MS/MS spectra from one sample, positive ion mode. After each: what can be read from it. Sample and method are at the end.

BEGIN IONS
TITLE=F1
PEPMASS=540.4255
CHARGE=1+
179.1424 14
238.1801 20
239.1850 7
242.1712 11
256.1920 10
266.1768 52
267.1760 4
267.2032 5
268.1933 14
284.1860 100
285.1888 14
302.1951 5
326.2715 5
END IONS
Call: Ion C31H58NO6+, likely [M+H]+ of C31H57NO6; structure open. Observed at 570 s.

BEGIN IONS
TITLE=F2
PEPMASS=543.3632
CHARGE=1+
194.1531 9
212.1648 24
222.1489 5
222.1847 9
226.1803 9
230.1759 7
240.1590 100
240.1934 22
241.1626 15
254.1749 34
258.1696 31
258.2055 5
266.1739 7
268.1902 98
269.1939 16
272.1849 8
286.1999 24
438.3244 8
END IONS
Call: The ion is C28H51N2O8+. Observed at 414 s.

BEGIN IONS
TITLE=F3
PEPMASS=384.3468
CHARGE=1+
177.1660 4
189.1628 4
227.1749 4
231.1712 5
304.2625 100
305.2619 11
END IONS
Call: The ion is C23H46NO3+. Observed at 549 s.

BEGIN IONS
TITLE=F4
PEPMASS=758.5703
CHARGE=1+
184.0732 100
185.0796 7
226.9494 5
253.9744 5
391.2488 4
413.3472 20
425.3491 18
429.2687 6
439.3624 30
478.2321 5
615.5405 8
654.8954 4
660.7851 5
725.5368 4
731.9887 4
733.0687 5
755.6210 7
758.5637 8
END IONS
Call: phosphatidylcholine; PC 34:2; C42H80NO8P; [M+H]+. Observed at 729 s.

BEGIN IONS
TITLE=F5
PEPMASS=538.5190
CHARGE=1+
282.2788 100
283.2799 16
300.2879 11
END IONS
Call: Ion C34H68NO3+, likely [M+H]+ of C34H67NO3; structure open. Observed at 718 s.
Possible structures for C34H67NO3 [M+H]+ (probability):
- 2-(hexadecanoylamino)ethyl hexadecanoate, CCCCCCCCCCCCCCCC(=O)NCCOC(=O)CCCCCCCCCCCCCCC 0.25
- N-hexadecanoyl-N-(2-hydroxyethyl)hexadecanamide, CCCCCCCCCCCCCCCC(=O)N(CCO)C(=O)CCCCCCCCCCCCCCC 0.06
- none of these 0.69

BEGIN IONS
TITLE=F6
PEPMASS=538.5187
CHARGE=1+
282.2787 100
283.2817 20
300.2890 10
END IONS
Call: Ion C34H68NO3+, likely [M+H]+ of C34H67NO3; structure open. Class: Fatty Acyls. Observed at 716 s.
Possible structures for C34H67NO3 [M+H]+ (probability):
- 2-(hexadecanoylamino)ethyl hexadecanoate, CCCCCCCCCCCCCCCC(=O)NCCOC(=O)CCCCCCCCCCCCCCC 0.25
- N-hexadecanoyl-N-(2-hydroxyethyl)hexadecanamide, CCCCCCCCCCCCCCCC(=O)N(CCO)C(=O)CCCCCCCCCCCCCCC 0.06
- none of these 0.69

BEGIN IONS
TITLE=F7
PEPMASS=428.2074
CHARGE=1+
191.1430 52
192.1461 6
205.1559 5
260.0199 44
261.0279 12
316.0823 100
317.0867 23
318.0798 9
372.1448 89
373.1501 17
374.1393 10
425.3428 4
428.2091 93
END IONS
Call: Ion C25H34NOS2+, likely [M+H]+ of C25H33NOS2; structure open. Class: Benzothiazoles. Observed at 569 s.

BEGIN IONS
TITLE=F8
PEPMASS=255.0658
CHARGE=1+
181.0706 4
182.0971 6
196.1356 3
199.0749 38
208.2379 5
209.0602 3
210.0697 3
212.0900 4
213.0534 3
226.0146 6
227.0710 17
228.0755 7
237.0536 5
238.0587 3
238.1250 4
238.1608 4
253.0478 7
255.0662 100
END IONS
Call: The ion is C15H11O4+. Observed at 233 s.
Possible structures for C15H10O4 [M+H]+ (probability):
- Hispidol, O=C1C(=Cc2ccc(O)cc2)Oc2cc(O)ccc21 0.11
- Daidzein, O=c1c(-c2ccc(O)cc2)coc2cc(O)ccc12 0.07
- Anhydroglycinol, Oc1ccc2c(c1)OCc1c-2oc2cc(O)ccc12 0.03
- none of these 0.79

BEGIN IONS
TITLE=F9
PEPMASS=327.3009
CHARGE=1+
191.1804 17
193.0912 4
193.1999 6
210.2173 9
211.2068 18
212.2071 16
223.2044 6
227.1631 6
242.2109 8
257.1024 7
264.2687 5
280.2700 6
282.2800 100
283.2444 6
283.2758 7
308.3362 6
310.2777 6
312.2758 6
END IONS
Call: The ion is C19H39N2O2+. Observed at 430 s.

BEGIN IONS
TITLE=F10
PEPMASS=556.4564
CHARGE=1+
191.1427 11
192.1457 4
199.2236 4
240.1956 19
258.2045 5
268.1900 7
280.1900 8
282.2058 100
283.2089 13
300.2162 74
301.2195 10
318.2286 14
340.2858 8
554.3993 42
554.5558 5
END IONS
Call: Ion C32H62NO6+, likely [M+H]+ of C32H61NO6; structure open. Observed at 606 s.

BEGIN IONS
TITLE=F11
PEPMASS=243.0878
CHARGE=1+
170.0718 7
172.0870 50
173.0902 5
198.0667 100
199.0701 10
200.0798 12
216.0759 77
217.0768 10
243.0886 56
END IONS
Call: [M+H]+ of lumichrome (C12H10N4O2); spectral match. Cc1cc2nc3[nH]c(=O)[nH]c(=O)c3nc2cc1C. Belongs to Organoheterocyclic compounds > Pteridines and derivatives. Observed at 209 s.

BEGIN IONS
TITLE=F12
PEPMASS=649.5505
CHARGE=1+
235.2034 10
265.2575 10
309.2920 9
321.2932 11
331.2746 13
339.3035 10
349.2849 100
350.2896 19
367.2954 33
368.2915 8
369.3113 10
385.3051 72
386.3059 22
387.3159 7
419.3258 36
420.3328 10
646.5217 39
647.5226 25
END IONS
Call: Ion C39H73N2O5+, likely [M+H]+ of C39H72N2O5; structure open. Observed at 651 s.

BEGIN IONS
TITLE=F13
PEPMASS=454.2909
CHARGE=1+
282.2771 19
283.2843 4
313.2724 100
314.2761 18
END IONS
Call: Lipid: LPE 16:0 (C21H44NO7P, [M+H]+). Observed at 389 s.

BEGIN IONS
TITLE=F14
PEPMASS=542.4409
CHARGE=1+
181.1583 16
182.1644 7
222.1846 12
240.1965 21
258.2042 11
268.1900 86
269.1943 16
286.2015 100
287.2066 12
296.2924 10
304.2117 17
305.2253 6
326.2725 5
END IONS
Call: Ion C31H60NO6+, likely [M+H]+ of C31H59NO6; structure open. Class: Carboxylic acids and derivatives. Observed at 583 s.
Possible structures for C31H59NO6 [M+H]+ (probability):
- CCCCCCCCCCCCCCCC(=O)OC(CCCCCCCCC)CC(=O)NC(CO)C(=O)O (in silico) 0.12
- none of these 0.88

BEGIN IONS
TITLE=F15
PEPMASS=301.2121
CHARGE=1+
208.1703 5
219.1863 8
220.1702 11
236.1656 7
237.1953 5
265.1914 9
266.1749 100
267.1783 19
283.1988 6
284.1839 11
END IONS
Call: The ion is C15H29N2O4+. Observed at 256 s.

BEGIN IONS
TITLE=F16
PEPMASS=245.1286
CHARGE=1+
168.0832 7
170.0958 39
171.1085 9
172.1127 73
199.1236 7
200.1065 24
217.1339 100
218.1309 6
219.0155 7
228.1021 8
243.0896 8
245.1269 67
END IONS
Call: The ion is C14H17N2O2+. Observed at 180 s.

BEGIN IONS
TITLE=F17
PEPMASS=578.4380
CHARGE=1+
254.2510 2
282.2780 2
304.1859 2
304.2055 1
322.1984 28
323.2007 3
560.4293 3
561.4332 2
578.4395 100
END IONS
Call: Ion C32H61NNaO6+, likely [M+Na]+ of C32H61NO6; structure open. This ion alone may not settle the call. Observed at 606 s.

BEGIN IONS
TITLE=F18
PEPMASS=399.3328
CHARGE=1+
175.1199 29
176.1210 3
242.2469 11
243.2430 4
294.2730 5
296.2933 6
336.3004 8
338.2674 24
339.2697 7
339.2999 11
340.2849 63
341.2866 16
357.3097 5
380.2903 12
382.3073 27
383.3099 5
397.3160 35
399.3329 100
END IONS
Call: Ion C21H43N4O3+, likely [M+H]+ of C21H42N4O3; structure open. Class: Carboxylic acids and derivatives. Observed at 345 s.

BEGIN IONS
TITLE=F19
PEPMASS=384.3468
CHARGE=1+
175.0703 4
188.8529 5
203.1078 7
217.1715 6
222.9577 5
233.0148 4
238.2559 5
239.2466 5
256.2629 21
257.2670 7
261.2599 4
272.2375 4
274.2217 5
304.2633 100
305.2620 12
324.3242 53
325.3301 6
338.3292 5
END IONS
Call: The ion is C23H46NO3+. Observed at 543 s.

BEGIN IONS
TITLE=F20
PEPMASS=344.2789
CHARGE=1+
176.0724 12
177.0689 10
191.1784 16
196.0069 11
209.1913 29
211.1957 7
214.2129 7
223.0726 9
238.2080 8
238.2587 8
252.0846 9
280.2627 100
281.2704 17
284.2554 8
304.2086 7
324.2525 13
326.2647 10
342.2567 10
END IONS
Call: The ion is C19H38NO4+. Observed at 398 s.

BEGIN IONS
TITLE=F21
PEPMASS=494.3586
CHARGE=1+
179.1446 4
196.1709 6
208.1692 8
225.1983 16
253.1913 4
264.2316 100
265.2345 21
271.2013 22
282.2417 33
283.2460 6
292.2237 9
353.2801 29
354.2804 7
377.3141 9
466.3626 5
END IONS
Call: Ion C27H48N3O5+, likely [M+H]+ of C27H47N3O5; structure open. Class: Peptidomimetics. Observed at 412 s.

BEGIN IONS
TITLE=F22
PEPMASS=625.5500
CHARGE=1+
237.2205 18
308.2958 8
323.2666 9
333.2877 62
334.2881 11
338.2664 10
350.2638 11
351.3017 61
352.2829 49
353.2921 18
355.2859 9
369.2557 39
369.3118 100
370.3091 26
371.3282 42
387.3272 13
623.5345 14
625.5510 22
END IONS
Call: Ion C37H73N2O5+, likely [M+H]+ of C37H72N2O5; structure open. Class: Carboxylic acids and derivatives. Observed at 660 s.
Possible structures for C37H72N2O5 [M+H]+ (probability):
- CCCCCCCCCCCCCCCC(=O)OC(CCCCCCCCCCCCC)CC(=O)NC(CCCN)C(=O)O 0.13
- CCCCCCCCCCCCCCCC(=O)OC(CCCCCCCC)CCCCCCC(=O)NC(CCCN)C(=O)O 0.04
- none of these 0.83

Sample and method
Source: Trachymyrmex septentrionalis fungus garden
Instrument: maXis
Extract: dichloromethane/methanol
Method: C18 reversed phase, ESI, maXis Q-TOF
Material: fungus garden
Data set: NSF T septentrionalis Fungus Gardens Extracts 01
